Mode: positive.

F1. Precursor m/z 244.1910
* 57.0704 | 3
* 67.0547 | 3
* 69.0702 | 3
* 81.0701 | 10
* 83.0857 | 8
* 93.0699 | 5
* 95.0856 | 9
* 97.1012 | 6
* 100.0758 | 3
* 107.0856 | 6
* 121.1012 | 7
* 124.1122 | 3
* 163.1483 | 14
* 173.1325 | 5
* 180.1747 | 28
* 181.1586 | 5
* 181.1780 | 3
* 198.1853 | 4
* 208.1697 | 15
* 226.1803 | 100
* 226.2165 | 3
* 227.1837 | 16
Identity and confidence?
Ion C13H26NO3+, likely [M+H]+ of C13H25NO3; structure open. RT = 3.6 min.
Possible structures for C13H25NO3 [M+H]+ (probability): 13-amino-13-oxotridecanoic acid, NC(=O)CCCCCCCCCCCC(=O)O (in silico), p=21% | not listed, p=79%
Fragment ions: 81.0701: C6H9+ | 83.0857: C6H11+ | 93.0699: C7H9+ | 95.0856: C7H11+ | 97.1012: C7H13+ | 107.0856: C8H11+ | 121.1012: C9H13+ | 163.1483: C12H19+ loss of CH7NO3 | 173.1325: C13H17+ loss of H9NO3 | 180.1747: C12H22N+ loss of CH2O2 + H2O | 181.1586: C12H21O+ loss of CH5NO2 | 198.1853: C12H24NO+ loss of CH2O2 | 208.1697: C13H22NO+ loss of 2 H2O | 226.1803: C13H24NO2+ loss of H2O

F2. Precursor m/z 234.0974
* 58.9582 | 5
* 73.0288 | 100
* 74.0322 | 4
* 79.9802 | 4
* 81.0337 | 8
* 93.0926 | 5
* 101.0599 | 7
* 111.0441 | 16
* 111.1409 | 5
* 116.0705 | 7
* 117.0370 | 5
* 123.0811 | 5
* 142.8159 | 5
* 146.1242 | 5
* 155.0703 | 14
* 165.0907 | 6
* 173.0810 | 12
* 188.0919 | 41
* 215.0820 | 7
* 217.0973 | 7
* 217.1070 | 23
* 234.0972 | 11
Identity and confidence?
The ion is C9H16NO6+. RT = 4.3 min.
Possible structures for C9H15NO6 [M+H]+ (probability): 2-[bis(2-formyloxyethyl)amino]ethyl formate, O=COCCN(CCOC=O)CCOC=O, p=17% | 2-[(1-carboxy-2-methylpropyl)amino]butanedioic acid, CC(C)C(NC(CC(=O)O)C(=O)O)C(=O)O, p=4% | 2-[[(1S)-1-carboxyethyl]amino]hexanedioic acid, CC(NC(CCCC(=O)O)C(=O)O)C(=O)O, p=3% | not listed, p=76%
Fragment ions: 73.0288: C3H5O2+ | 81.0337: C5H5O+ | 101.0599: C5H9O2+ | 111.0441: C6H7O2+ | 116.0705: C5H10NO2+ | 123.0811: C8H11O+ | 155.0703: C8H11O3+ loss of CH5NO3 | 173.0810: C8H13O4+ loss of CH3NO2 | 188.0919: C8H14NO4+ loss of CH2O2 | 234.0972: C9H16NO6+ precursor

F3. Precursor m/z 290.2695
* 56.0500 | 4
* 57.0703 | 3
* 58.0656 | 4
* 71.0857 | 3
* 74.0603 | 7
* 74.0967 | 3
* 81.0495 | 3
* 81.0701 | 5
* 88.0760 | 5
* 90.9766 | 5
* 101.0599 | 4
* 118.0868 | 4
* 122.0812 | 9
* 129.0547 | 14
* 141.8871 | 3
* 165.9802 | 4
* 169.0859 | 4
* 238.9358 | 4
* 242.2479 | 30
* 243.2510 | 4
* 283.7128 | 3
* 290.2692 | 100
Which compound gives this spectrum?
The ion is C16H36NO3+. RT = 4.1 min.
Possible structures for C16H36NO3 [M]+ (probability): dodecyl-hydroxy-bis(2-hydroxyethyl)azanium, CCCCCCCCCCCC[N+](O)(CCO)CCO, p=30% | CCCCCCCCCCCC[N+](CO)(CO)CCO (in silico), p=3% | not listed, p=67%
Fragment ions: 56.0500: C3H6N+ | 57.0703: C4H9+ | 58.0656: C3H8N+ | 71.0857: C5H11+ | 74.0603: C3H8NO+ | 74.0967: C4H12N+ | 81.0701: C6H9+ | 88.0760: C4H10NO+ | 101.0599: C5H9O2+ | 118.0868: C5H12NO2+ | 122.0812: C4H12NO3+ | 242.2479: C15H32NO+ loss of CH4O2 | 290.2692: C16H36NO3+ precursor

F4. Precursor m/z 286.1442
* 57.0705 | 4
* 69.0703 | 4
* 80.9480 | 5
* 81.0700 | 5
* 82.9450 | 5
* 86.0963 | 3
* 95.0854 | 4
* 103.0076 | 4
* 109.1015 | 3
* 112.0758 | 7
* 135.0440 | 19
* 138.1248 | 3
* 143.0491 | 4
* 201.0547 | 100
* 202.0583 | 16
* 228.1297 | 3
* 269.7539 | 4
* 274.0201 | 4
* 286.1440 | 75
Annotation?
The ion is C17H20NO3+. RT = 4.4 min.
Fragment ions: 57.0705: C4H9+ | 69.0703: C5H9+ | 81.0700: C6H9+ | 112.0758: C6H10NO+ | 135.0440: C8H7O2+ | 201.0547: C12H9O3+ loss of C5H11N | 286.1440: C17H20NO3+ precursor

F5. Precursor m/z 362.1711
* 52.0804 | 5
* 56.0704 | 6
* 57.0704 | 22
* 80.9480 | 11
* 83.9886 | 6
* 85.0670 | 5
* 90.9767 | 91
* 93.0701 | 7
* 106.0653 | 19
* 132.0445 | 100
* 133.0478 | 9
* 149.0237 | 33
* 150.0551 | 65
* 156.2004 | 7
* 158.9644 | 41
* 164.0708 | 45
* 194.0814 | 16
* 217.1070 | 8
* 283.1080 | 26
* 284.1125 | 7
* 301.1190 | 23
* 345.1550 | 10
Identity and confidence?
Ion C18H24N3O5+, likely [M+NH4]+ of C18H20N2O5; structure open. RT = 3.7 min.
Possible structures for C18H20N2O5 [M+NH4]+ (probability): COC(=O)Nc1ccc(Cc2ccc(NC(=O)OCCO)cc2)cc1 (in silico), p=22% | not listed, p=78%
Fragment ions: 57.0704: C4H9+ | 93.0701: C7H9+ | 106.0653: C7H8N+ | 132.0445: C8H6NO+ | 149.0237: C8H5O3+ | 150.0551: C8H8NO2+ | 164.0708: C9H10NO2+ | 194.0814: C10H12NO3+ | 217.1070: C10H17O5+ | 283.1080: C16H15N2O3+ loss of C2H9NO2 | 301.1190: C16H17N2O4+ loss of C2H7NO

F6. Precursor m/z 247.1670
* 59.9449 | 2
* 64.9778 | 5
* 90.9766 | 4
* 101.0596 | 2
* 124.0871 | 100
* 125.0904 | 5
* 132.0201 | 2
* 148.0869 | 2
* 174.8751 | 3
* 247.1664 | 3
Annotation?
The ion is C12H19N6+. RT = 4.5 min.
Fragment ions: 124.0871: C6H10N3+ | 247.1664: C12H19N6+ precursor

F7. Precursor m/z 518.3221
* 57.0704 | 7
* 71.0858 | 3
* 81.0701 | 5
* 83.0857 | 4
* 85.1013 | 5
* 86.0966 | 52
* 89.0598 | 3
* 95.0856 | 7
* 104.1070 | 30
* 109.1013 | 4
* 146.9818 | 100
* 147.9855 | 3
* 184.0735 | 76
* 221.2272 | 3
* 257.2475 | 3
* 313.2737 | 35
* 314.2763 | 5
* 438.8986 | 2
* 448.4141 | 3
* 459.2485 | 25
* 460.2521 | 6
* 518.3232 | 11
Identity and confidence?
Level 3: C24H50NO7P | [M+Na]+ | LPC 16:0 or isomer. Branching and the place of the chain on the backbone are not determined. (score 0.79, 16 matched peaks). RT = 5.0 min.
Fragment ions: 57.0704: C4H9+ | 71.0858: C5H11+ | 81.0701: C6H9+ | 83.0857: C6H11+ | 85.1013: C6H13+ | 86.0966: C5H12N+ | 95.0856: C7H11+ | 104.1070: C5H14NO+ | 109.1013: C8H13+ | 146.9818: C2H5NaO4P+ | 313.2737: C19H37O3+ | 459.2485: C21H41NaO7P+ loss of C3H9N | 518.3232: C24H50NNaO7P+ precursor

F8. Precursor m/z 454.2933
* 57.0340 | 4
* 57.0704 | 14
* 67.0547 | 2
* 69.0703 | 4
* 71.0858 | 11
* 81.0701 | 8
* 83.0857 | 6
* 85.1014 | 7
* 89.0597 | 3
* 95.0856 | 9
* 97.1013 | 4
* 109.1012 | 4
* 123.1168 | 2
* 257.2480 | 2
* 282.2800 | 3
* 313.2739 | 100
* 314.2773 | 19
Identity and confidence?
[M+H]+ of LPE 16:0, C21H44NO7P (rule-based lipid annotation). The spectrum gives chain length, not branching or attachment site. RT = 5.0 min.
Fragment ions: 57.0704: C4H9+ | 71.0858: C5H11+ | 81.0701: C6H9+ | 83.0857: C6H11+ | 85.1014: C6H13+ | 95.0856: C7H11+ | 313.2739: C19H37O3+

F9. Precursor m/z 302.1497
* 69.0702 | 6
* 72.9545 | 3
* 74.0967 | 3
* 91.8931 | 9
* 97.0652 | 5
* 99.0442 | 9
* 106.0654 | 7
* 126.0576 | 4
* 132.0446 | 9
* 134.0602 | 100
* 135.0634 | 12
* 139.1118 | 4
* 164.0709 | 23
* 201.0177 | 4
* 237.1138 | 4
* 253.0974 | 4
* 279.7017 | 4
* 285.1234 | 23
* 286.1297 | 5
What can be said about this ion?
Ion C16H20N3O3+, likely [M+NH4]+ of C16H16N2O3; structure open. RT = 3.7 min.
Possible structures for C16H16N2O3 [M+NH4]+ (probability): COC(=O)Nc1ccc(Cc2ccc(NC=O)cc2)cc1 (in silico), p=19% | not listed, p=81%
Fragment ions: 69.0702: C5H9+ | 97.0652: C6H9O+ | 99.0442: C5H7O2+ | 106.0654: C7H8N+ | 132.0446: C8H6NO+ | 134.0602: C8H8NO+ | 164.0709: C9H10NO2+ | 253.0974: C15H13N2O2+ loss of CH7NO | 285.1234: C16H17N2O3+ loss of NH3

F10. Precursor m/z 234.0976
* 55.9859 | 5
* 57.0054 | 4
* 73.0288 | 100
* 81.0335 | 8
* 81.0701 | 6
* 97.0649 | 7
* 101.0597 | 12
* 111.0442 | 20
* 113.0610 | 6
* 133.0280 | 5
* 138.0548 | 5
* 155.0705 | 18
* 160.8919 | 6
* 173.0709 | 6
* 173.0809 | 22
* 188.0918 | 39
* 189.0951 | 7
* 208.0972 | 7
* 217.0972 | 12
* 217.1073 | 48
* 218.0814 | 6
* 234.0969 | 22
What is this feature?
The ion is C9H16NO6+. RT = 3.7 min.
Possible structures for C9H15NO6 [M+H]+ (probability): 2-[bis(2-formyloxyethyl)amino]ethyl formate, O=COCCN(CCOC=O)CCOC=O, p=17% | 2-[(1-carboxy-2-methylpropyl)amino]butanedioic acid, CC(C)C(NC(CC(=O)O)C(=O)O)C(=O)O, p=4% | 2-[[(1S)-1-carboxyethyl]amino]hexanedioic acid, CC(NC(CCCC(=O)O)C(=O)O)C(=O)O, p=3% | not listed, p=76%
Fragment ions: 73.0288: C3H5O2+ | 81.0335: C5H5O+ | 81.0701: C6H9+ | 97.0649: C6H9O+ | 101.0597: C5H9O2+ | 111.0442: C6H7O2+ | 133.0280: C8H5O2+ | 138.0548: C7H8NO2+ loss of C2H8O4 | 155.0705: C8H11O3+ loss of CH5NO3 | 173.0809: C8H13O4+ loss of CH3NO2 | 188.0918: C8H14NO4+ loss of CH2O2 | 234.0969: C9H16NO6+ precursor

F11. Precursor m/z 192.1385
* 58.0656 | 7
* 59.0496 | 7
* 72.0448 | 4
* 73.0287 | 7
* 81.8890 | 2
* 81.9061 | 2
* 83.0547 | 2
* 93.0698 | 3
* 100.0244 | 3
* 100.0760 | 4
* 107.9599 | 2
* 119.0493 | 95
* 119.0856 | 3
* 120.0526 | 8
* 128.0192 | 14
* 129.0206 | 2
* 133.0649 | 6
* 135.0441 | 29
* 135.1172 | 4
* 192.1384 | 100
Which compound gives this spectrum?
The ion is C12H18NO+. Likely class: Benzene and substituted derivatives. RT = 3.8 min.
Fragment ions: 58.0656: C3H8N+ | 59.0496: C3H7O+ | 100.0760: C5H10NO+ loss of C7H8 | 119.0493: C8H7O+ loss of C4H11N | 133.0649: C9H9O+ loss of C3H9N | 135.1172: C10H15+ loss of C2H3NO | 192.1384: C12H18NO+ precursor

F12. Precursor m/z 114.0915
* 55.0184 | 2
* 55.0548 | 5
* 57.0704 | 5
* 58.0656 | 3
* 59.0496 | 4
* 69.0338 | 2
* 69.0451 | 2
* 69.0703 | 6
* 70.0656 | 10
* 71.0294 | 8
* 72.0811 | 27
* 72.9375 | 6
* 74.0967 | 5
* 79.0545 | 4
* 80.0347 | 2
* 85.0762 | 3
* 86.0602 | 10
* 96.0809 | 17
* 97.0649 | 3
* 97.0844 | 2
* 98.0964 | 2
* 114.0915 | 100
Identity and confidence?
The ion is C6H12NO+. RT = 3.5 min.
Fragment ions: 55.0184: C3H3O+ loss of C3H9N | 55.0548: C4H7+ loss of C2H5NO | 57.0704: C4H9+ loss of C2H3NO | 58.0656: C3H8N+ loss of C3H4O | 59.0496: C3H7O+ loss of C3H5N | 69.0338: C4H5O+ loss of C2H7N | 69.0703: C5H9+ loss of CH3NO | 70.0656: C4H8N+ loss of C2H4O | 72.0811: C4H10N+ loss of C2H2O | 79.0545: C6H7+ loss of H2O + NH3 | 86.0602: C4H8NO+ loss of C2H4 | 96.0809: C6H10N+ loss of H2O | 97.0649: C6H9O+ loss of NH3 | 114.0915: C6H12NO+ precursor

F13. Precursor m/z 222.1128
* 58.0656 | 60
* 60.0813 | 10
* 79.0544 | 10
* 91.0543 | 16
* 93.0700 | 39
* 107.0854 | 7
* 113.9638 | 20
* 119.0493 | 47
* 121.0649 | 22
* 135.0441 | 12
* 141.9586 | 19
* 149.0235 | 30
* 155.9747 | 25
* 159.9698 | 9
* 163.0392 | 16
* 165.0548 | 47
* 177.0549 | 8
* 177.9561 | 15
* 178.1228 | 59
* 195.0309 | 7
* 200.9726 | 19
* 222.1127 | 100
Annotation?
The ion is C12H16NO3+. RT = 4.3 min.
Fragment ions: 58.0656: C3H8N+ | 60.0813: C3H10N+ | 79.0544: C6H7+ | 91.0543: C7H7+ | 93.0700: C7H9+ | 107.0854: C8H11+ | 119.0493: C8H7O+ | 121.0649: C8H9O+ | 135.0441: C8H7O2+ loss of C4H9NO | 149.0235: C8H5O3+ loss of C4H11N | 163.0392: C9H7O3+ loss of C3H9N | 165.0548: C9H9O3+ loss of C3H7N | 177.0549: C10H9O3+ loss of C2H7N | 178.1228: C11H16NO+ loss of CO2 | 222.1127: C12H16NO3+ precursor

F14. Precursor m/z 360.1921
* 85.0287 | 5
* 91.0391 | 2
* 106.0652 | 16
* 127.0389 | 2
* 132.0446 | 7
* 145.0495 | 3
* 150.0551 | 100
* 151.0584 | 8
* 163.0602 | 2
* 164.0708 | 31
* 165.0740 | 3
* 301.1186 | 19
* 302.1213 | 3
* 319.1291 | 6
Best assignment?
Ion C19H26N3O4+, likely [M+NH4]+ of C19H22N2O4; structure open. Likely class: Benzene and substituted derivatives. RT = 4.7 min.
Possible structures for C19H22N2O4 [M+NH4]+ (probability): COC(=O)Nc1ccc(Cc2ccc(NC(=O)OC(C)C)cc2)cc1 (in silico), p=21% | CCCOC(=O)Nc1ccc(Cc2ccc(NC(=O)OC)cc2)cc1, p=5% | not listed, p=74%
Fragment ions: 85.0287: C4H5O2+ | 106.0652: C7H8N+ | 132.0446: C8H6NO+ | 150.0551: C8H8NO2+ | 164.0708: C9H10NO2+ | 301.1186: C16H17N2O4+ loss of C3H9N

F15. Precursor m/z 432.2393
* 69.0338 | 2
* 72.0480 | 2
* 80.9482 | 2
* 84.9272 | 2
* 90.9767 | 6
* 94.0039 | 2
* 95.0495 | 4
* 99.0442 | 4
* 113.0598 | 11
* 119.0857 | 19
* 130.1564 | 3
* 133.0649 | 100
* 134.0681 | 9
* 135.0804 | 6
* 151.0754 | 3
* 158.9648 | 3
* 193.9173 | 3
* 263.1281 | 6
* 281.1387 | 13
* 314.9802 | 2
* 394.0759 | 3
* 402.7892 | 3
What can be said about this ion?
Ion C24H34NO6+, likely [M+NH4]+ of C24H30O6; structure open. RT = 4.9 min.
Possible structures for C24H30O6 [M+NH4]+ (probability): Dimethyldibenzylidene sorbitol, Cc1ccc(C2OC3COC(c4ccc(C)c(C)c4)OC3C(C(O)CO)O2)cc1C, p=22% | Cc1ccc(C2OCC(C(O)C(O)C3COC(c4ccc(C)c(C)c4)O3)O2)cc1C, p=7% | CCc1ccc(C2OC3COC(c4ccc(CC)cc4)OC3C(C(O)CO)O2)cc1, p=6% | Cc1cc(C)cc(C2OC3COC(c4cc(C)cc(C)c4)OC3C(C(O)CO)O2)c1, p=5% | not listed, p=60%
Fragment ions: 113.0598: C6H9O2+ | 119.0857: C9H11+ | 133.0649: C9H9O+ | 135.0804: C9H11O+ | 263.1281: C15H19O4+ | 281.1387: C15H21O5+

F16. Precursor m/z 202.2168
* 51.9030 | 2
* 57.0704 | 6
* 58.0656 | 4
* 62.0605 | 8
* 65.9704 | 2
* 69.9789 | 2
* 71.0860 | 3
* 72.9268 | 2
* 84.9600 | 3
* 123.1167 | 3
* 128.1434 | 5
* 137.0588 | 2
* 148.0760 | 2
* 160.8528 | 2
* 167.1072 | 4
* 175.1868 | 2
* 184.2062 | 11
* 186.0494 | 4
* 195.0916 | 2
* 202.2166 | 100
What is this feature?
The ion is C12H28NO+. RT = 3.6 min.
Fragment ions: 57.0704: C4H9+ | 58.0656: C3H8N+ | 62.0605: C2H8NO+ | 71.0860: C5H11+ | 128.1434: C8H18N+ loss of C4H10O | 184.2062: C12H26N+ loss of H2O | 202.2166: C12H28NO+ precursor

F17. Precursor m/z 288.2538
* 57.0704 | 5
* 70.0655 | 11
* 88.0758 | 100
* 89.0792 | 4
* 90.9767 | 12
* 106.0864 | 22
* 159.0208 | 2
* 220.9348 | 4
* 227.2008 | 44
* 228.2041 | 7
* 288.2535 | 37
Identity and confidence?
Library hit: Lauryl diethanolamide; C16H33NO3; [M+H]+; CCCCCCCCCCCC(=O)N(CCO)CCO. Chain isomers are possible. RT = 4.2 min.
Fragment ions: 57.0704: C4H9+ | 70.0655: C4H8N+ | 88.0758: C4H10NO+ | 106.0864: C4H12NO2+ | 227.2008: C14H27O2+ loss of C2H7NO | 288.2535: C16H34NO3+ precursor

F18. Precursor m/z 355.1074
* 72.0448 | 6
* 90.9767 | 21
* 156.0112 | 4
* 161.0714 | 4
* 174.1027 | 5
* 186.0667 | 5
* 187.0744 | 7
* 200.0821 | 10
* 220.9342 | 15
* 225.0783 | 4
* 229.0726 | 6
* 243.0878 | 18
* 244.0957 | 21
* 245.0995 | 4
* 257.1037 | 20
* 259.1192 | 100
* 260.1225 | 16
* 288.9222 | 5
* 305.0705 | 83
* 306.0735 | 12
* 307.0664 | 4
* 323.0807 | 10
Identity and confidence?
Ion C14H19N4O5S+, likely [M+H]+ of C14H18N4O5S; structure open. RT = 3.5 min.
Fragment ions: 72.0448: C3H6NO+ | 156.0112: C6H6NO2S+ | 161.0714: C9H9N2O+ | 174.1027: C10H12N3+ | 186.0667: C10H8N3O+ | 200.0821: C11H10N3O+ | 229.0726: C11H9N4O2+ | 243.0878: C12H11N4O2+ | 244.0957: C12H12N4O2+• | 257.1037: C13H13N4O2+ loss of CH6O3S | 259.1192: C13H15N4O2+ loss of CH4O3S | 305.0705: C13H13N4O3S+ loss of CH6O2 | 323.0807: C13H15N4O4S+ loss of CH4O

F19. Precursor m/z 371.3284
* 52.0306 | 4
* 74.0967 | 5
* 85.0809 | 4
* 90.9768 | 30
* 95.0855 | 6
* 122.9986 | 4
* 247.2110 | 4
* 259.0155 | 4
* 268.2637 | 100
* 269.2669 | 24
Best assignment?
The ion is C21H43N2O3+. RT = 4.5 min.
Fragment ions: 74.0967: C4H12N+ | 95.0855: C7H11+ | 268.2637: C17H34NO+

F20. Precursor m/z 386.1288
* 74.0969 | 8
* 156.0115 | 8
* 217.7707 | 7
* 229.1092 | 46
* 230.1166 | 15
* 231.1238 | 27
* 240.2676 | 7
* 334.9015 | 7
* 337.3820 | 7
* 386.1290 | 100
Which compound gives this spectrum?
Ion C18H20N5O3S+, likely [M+H]+ of C18H19N5O3S; structure open. Likely class: Benzene and substituted derivatives. RT = 4.4 min.
Possible structures for C18H19N5O3S [M+H]+ (probability): Nc1ccc(S(=O)(=O)Nc2nc3ccccc3nc2N2CCOCC2)cc1, p=11% | not listed, p=89%
Fragment ions: 74.0969: C4H12N+ | 156.0115: C6H6NO2S+ | 229.1092: C12H13N4O+ | 230.1166: C12H14N4O+• | 231.1238: C12H15N4O+ | 386.1290: C18H20N5O3S+ precursor

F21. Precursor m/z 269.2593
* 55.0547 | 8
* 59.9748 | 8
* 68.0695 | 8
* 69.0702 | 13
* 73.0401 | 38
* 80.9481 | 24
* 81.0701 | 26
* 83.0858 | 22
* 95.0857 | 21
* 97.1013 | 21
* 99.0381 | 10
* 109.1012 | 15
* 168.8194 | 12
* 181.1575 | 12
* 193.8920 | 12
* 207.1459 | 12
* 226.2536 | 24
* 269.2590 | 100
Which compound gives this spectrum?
The ion is C16H33N2O+. RT = 4.8 min.
Fragment ions: 55.0547: C4H7+ | 69.0702: C5H9+ | 73.0401: C2H5N2O+ | 81.0701: C6H9+ | 83.0858: C6H11+ | 95.0857: C7H11+ | 97.1013: C7H13+ | 109.1012: C8H13+ | 226.2536: C15H32N+ loss of HNCO | 269.2590: C16H33N2O+ precursor

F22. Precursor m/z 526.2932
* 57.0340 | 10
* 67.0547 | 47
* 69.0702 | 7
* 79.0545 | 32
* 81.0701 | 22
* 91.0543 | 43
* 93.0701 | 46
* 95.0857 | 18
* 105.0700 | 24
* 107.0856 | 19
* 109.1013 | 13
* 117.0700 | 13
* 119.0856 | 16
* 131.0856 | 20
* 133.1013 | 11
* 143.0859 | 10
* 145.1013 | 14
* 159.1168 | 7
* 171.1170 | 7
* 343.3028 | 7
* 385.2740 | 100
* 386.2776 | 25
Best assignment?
[M+H]+ of LPE 22:6, C27H44NO7P (rule-based lipid annotation). The chain is known only by its carbons and double bonds. RT = 4.9 min.
Fragment ions: 57.0340: C3H5O+ | 67.0547: C5H7+ | 69.0702: C5H9+ | 79.0545: C6H7+ | 81.0701: C6H9+ | 91.0543: C7H7+ | 93.0701: C7H9+ | 95.0857: C7H11+ | 105.0700: C8H9+ | 107.0856: C8H11+ | 109.1013: C8H13+ | 117.0700: C9H9+ | 119.0856: C9H11+ | 131.0856: C10H11+ | 133.1013: C10H13+ | 143.0859: C11H11+ | 145.1013: C11H13+ | 159.1168: C12H15+ | 171.1170: C13H15+ | 385.2740: C25H37O3+

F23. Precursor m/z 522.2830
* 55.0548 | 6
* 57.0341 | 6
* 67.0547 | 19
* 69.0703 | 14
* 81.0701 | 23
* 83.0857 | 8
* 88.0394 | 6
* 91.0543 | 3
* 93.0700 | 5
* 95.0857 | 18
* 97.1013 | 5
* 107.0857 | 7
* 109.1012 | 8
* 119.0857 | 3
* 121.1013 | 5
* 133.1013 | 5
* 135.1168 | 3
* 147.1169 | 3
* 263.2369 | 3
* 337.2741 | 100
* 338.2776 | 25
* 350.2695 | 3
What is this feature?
The ion is C24H45NO9P+. Likely class: Glycerophospholipids. RT = 4.7 min.
Fragment ions: 55.0548: C4H7+ | 57.0341: C3H5O+ | 67.0547: C5H7+ | 69.0703: C5H9+ | 81.0701: C6H9+ | 83.0857: C6H11+ | 88.0394: C3H6NO2+ | 93.0700: C7H9+ | 95.0857: C7H11+ | 97.1013: C7H13+ | 107.0857: C8H11+ | 109.1012: C8H13+ | 121.1013: C9H13+ | 133.1013: C10H13+ | 337.2741: C21H37O3+

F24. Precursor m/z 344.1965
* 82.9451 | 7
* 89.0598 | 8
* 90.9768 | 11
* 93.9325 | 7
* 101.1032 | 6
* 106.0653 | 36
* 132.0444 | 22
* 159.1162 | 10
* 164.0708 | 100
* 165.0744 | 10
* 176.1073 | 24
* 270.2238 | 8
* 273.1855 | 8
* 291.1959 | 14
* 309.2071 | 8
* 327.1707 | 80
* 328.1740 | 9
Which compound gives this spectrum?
Ion C19H26N3O3+, likely [M+NH4]+ of C19H22N2O3; structure open. RT = 4.2 min.
Possible structures for C19H22N2O3 [M+NH4]+ (probability): COC(=O)Nc1ccc(Cc2ccc(NC(=O)C(C)C)cc2)cc1, p=47% | CCCC(=O)Nc1ccc(Cc2ccc(NC(=O)OC)cc2)cc1 (in silico), p=4% | not listed, p=49%
Fragment ions: 106.0653: C7H8N+ | 132.0444: C8H6NO+ | 159.1162: C12H15+ | 164.0708: C9H10NO2+ | 176.1073: C11H14NO+ | 273.1855: C18H25O2+ loss of CHN3O | 327.1707: C19H23N2O3+ loss of NH3

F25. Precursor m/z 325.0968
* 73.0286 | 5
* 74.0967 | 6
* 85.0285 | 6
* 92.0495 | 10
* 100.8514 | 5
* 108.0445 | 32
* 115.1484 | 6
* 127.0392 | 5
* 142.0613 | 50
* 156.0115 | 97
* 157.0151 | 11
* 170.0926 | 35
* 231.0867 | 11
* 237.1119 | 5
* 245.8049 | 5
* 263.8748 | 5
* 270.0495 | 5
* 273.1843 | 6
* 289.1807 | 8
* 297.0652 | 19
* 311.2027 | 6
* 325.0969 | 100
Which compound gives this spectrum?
Ion C13H17N4O4S+, likely [M+H]+ of C13H16N4O4S; structure open. Likely class: Benzene and substituted derivatives. RT = 3.5 min.
Possible structures for C13H16N4O4S [M+H]+ (probability): CCOc1nc(NS(=O)(=O)c2ccc(N)cc2)cc(OC)n1 (in silico), p=9% | CCOc1cc(NS(=O)(=O)c2ccc(N)cc2)nc(OC)n1 (in silico), p=5% | CCOc1cc(OC)nc(NS(=O)(=O)c2ccc(N)cc2)n1 (in silico), p=3% | not listed, p=83%
Fragment ions: 73.0286: C3H5O2+ | 74.0967: C4H12N+ | 85.0285: C4H5O2+ | 92.0495: C6H6N+ | 108.0445: C6H6NO+ | 127.0392: C6H7O3+ | 142.0613: C5H8N3O2+ | 156.0115: C6H6NO2S+ | 170.0926: C7H12N3O2+ | 297.0652: C11H13N4O4S+ loss of C2H4 | 325.0969: C13H17N4O4S+ precursor

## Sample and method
Species: Homo sapiens
Acquired on: Q Exactive
Material: human milk
